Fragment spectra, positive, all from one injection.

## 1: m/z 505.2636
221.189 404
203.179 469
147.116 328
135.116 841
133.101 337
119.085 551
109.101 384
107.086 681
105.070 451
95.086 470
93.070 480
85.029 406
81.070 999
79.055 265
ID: Assigned ions: 135.116 C10H15+, 119.085 C9H11+, 107.086 C8H11+, 95.086 C7H11+, 93.070 C7H9+, 81.070 C6H9+. Composition C24H41O11+; not identified further. CE 27.5.

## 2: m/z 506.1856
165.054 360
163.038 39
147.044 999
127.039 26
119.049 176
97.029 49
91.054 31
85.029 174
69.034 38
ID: Main product ions: 165.054 C9H9O3+, 147.044 C9H7O2+, 119.049 C8H7O+, 97.029 C5H5O2+, 85.029 C4H5O2+. Ion C21H32NO13+, likely [M+NH4]+ of C21H28O13; structure open. Class: Cinnamic acids and derivatives. CE 27.5.
Candidates for C21H28O13 [M+NH4]+, with the chance of each: O=C(C=Cc1ccc(OC2OC(CO)C(O)C(O)C2O)cc1)OC1OC(CO)C(O)C(O)C1O (in silico), p=0.20; not listed, p=0.80

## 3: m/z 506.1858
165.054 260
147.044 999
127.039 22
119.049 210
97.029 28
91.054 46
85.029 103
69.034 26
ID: Fragments: 165.054 C9H9O3+, 147.044 C9H7O2+, 119.049 C8H7O+. Ion C21H32NO13+, likely [M+NH4]+ of C21H28O13; structure open. Class: Cinnamic acids and derivatives. CE 27.5.
Candidates for C21H28O13 [M+NH4]+, with the chance of each: O=C(C=Cc1ccc(OC2OC(CO)C(O)C(O)C2O)cc1)OC1OC(CO)C(O)C(O)C1O (in silico), p=0.20; not listed, p=0.80

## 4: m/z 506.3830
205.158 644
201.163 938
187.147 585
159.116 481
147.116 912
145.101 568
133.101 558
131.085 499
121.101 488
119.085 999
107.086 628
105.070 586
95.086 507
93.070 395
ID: Composition C30H52NO5+; not identified further. Class: Prenol lipids. CE 27.5.

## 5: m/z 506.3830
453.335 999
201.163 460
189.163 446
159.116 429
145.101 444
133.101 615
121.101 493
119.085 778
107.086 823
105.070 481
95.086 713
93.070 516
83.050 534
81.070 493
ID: Peaks explained: 453.335 C30H45O3+, 107.086 C8H11+. Composition C30H52NO5+; not identified further. CE 27.5.

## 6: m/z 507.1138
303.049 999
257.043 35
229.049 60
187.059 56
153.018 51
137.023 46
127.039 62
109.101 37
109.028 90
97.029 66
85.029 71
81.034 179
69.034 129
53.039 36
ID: Fragment formulas: 303.049 C15H11O7+, 81.034 C5H5O+. Formula C23H22O13, ion [M+H]+. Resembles Quercetin-3-O-glucosyl-6''-acetate (CC(=O)OCC1OC(Oc2c(-c3ccc(O)c(O)c3)oc3cc(O)cc(O)c3c2=O)C(O)C(O)C1O) but not peak for peak; possibly an isomer. Class: Phenylpropanoids and polyketides > Flavonoids. CE 27.5.

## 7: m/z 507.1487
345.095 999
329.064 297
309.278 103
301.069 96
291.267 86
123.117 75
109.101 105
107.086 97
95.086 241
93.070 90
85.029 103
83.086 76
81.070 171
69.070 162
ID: Peaks explained: 345.095 C18H17O7+, 329.064 C17H13O7+, 95.086 C7H11+. Ion C24H27O12+, likely [M+H]+ of C24H26O12; structure open. Class: Flavonoids. CE 27.5.
Candidates for C24H26O12 [M+H]+, with the chance of each: COc1cc(O)c2c(=O)c(OC3OC(CO)C(O)C(O)C3O)c(-c3ccc(OC)c(OC)c3)oc2c1 (in silico), p=0.19; not listed, p=0.81

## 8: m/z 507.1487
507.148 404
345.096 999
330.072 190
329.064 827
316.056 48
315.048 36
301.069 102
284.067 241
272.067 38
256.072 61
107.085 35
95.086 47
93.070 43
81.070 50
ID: Fragments: 345.096 C18H17O7+, 329.064 C17H13O7+. Ion C24H27O12+, likely [M+H]+ of C24H26O12; structure open. Class: Flavonoids. CE 27.5.

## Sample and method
Species named by the depositors: Nerium oleander
MS platform: Q Exactive
Data set: Reference metabolome of Nerium oleander, several tissues, redundant spectra removed
